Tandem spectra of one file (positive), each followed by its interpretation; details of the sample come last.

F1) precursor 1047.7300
[524.3693, 166], [506.3585, 90] (C26H53NO6P+), [341.3041, 31], [258.1092, 24], [184.0728, 1000] (C5H15NO4P+), [124.9995, 45] (C2H6O4P+), [104.1068, 564] (C5H14NO+)
Annotation: The ion is C52H109N2O14P2+. Class: Glycerophospholipids. Confidence 0.99. tR 22.6 min.

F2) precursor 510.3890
[510.3838, 86], [185.0766, 54], [184.0728, 198] (C5H15NO4P+), [124.9994, 35] (C2H6O4P+), [105.1100, 221], [104.1068, 1000] (C5H14NO+)
Annotation: C26H56NO6P, seen as [M+H]+: LPC O-18:0. Branching and the place of the chain on the backbone are not determined. (ether lysophosphatidylcholine). tR 24.9 min.

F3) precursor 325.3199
[307.3094, 1000] (C20H39N2+ (H2O lost)), [190.8840, 276], [181.8592, 303], [143.9545, 303], [123.1161, 325] (C9H15+), [109.1010, 564] (C8H13+), [95.0847, 333] (C7H11+)
Annotation: The ion is C20H41N2O+. Confidence 0.93. tR 22.4 min.

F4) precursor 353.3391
[353.3416, 105] (C23H45O2+ precursor), [317.3195, 45] (C23H41+ (2 H2O lost)), [275.2729, 47] (C20H35+ (C3H10O2 lost)), [247.2415, 33], [233.2256, 61], [221.2252, 21], [219.2103, 28], [207.2100, 51] (C15H27+), [205.1946, 56], [193.1947, 131] (C14H25+), [191.1790, 328] (C14H23+), [179.1791, 94] (C13H23+), [177.1634, 114] (C13H21+), [167.1428, 39], [165.1634, 165] (C12H21+), [163.1478, 91] (C12H19+), [151.1478, 588] (C11H19+), [149.1322, 278] (C11H17+), [141.1270, 24], [139.1478, 28], [137.1322, 455] (C10H17+), [135.1166, 117] (C10H15+), [127.1114, 185] (C8H15O+), [125.1322, 150] (C9H17+), [125.0958, 33], [123.1166, 789] (C9H15+), [121.1010, 84] (C9H13+), [111.1167, 463] (C8H15+), [109.1010, 1000] (C8H13+), [107.0854, 59] (C8H11+), [97.1011, 485] (C7H13+), [95.0854, 439] (C7H11+)
Annotation: Likely formula C23H44O2 ([M+H]+, ion C23H45O2+). Confidence 0.93. tR 23.2 min.

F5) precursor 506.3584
[506.3600, 1000] (C26H53NO6P+ precursor), [448.2903, 44], [447.2866, 239] (C23H44O6P+ (C3H9N lost)), [311.2944, 13], [267.2681, 7], [184.0732, 28] (C5H15NO4P+), [181.0258, 41] (C5H10O5P+), [163.0154, 109] (C5H8O4P+), [124.9998, 64] (C2H6O4P+), [123.1168, 5], [109.1012, 6], [97.1012, 5], [95.0856, 8]
Annotation: Lipid LPC O-18:2 (C26H52NO6P, [M+H]+), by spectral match. The chain is known only by its carbons and double bonds. (ether lysophosphatidylcholine). tR 22.6 min.

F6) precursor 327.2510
[327.2517, 542] (C19H35O4+ precursor), [309.2419, 159] (C19H33O3+ (H2O lost)), [291.2328, 34], [282.2787, 146], [273.2054, 993] (C15H29O4+ (C4H6 lost)), [255.1946, 1000] (C15H27O3+ (C4H8O lost)), [237.1841, 170] (C15H25O2+ (C4H10O2 lost)), [233.0352, 29], [227.1995, 52] (C14H27O2+), [219.1743, 61], [209.1892, 359] (C14H25O+), [201.1629, 109], [191.1789, 352] (C14H23+), [171.1371, 21], [167.1425, 37], [157.1229, 26], [153.1270, 89] (C10H17O+), [149.1311, 33], [139.1110, 69] (C9H15O+), [137.0955, 31], [135.1165, 135] (C10H15+), [133.1011, 20], [129.0902, 28], [125.0954, 47] (C8H13O+), [123.1163, 42] (C9H15+), [121.1009, 122] (C9H13+), [115.0751, 33], [111.1173, 30], [111.0800, 38], [109.1010, 123] (C8H13+), [107.0855, 37], [101.0599, 21], [98.9840, 160], [97.1011, 34], [97.0647, 32], [95.0853, 118] (C7H11+)
Annotation: Likely formula C19H34O4 ([M+H]+, ion C19H35O4+). Confidence 0.77. tR 22.7 min.
Chance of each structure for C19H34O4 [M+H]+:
- 1,6-dioxacyclohenicosane-7,21-dione, O=C1CCCCCCCCCCCCCC(=O)OCCCCO1 (0.48)
- none of these (0.52)

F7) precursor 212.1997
[212.2003, 1000] (C13H26NO+ precursor), [195.1739, 331] (C13H23O+ (NH3 lost)), [194.1900, 13], [177.1634, 497] (C13H21+ (H2O + NH3 lost)), [170.1899, 30] (C11H24N+ (C2H2O lost)), [170.1534, 14], [156.1380, 50] (C9H18NO+ (C4H8 lost)), [153.1633, 22] (C11H21+ (C2H5NO lost)), [153.1275, 17], [149.1321, 21] (C11H17+ (C2H9NO lost)), [142.1223, 63] (C8H16NO+ (C5H10 lost)), [139.1114, 64] (C9H15O+ (C4H11N lost)), [137.1321, 27] (C10H17+ (C3H9NO lost)), [135.1166, 86] (C10H15+ (C3H11NO lost)), [128.1067, 102] (C7H14NO+ (C6H12 lost)), [125.0958, 73] (C8H13O+ (C5H13N lost)), [123.1165, 35] (C9H15+ (C4H11NO lost)), [121.1010, 124], [114.0911, 144] (C6H12NO+ (C7H14 lost)), [111.1167, 81] (C8H15+), [111.0802, 69] (C7H11O+), [109.1010, 60] (C8H13+), [107.0854, 63] (C8H11+), [100.0755, 91] (C5H10NO+), [97.1010, 184] (C7H13+), [97.0647, 60] (C6H9O+), [95.0854, 107] (C7H11+), [93.0698, 34] (C7H9+)
Annotation: The ion is C13H26NO+. Confidence 0.99. tR 23.8 min.

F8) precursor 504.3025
[504.3046, 52] (C23H48NNaO7P+ precursor), [461.2624, 1000] (C21H43NaO7P+ (C2H5N lost)), [443.2524, 150] (C21H41NaO6P+ (C2H7NO lost)), [341.3041, 117] (C21H41O3+), [195.0024, 30] (C3H9NaO6P+), [164.0079, 21] (C2H8NNaO4P+), [145.9973, 26] (C2H6NNaO3P+), [120.9659, 39]
Annotation: [M+Na]+ of LPE 18:0, C23H48NO7P; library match, given at the level the spectrum supports. (lysophosphatidylethanolamine). tR 23.3 min.

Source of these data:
Sample origin: Mus musculus
Mass spectrometer: LTQ Orbitrap Velos
Study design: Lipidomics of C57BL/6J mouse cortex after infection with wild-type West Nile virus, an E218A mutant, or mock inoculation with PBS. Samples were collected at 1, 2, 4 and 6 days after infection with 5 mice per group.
Sample: method: LC-MS/MS lipidomics, positive mode, C18 150 mm; time: 6 days; strain: C57BL/6J; treatment: wild-type West Nile virus; material: brain cortex; extract: MPLEx chloroform/methanol, lipid phase
Study: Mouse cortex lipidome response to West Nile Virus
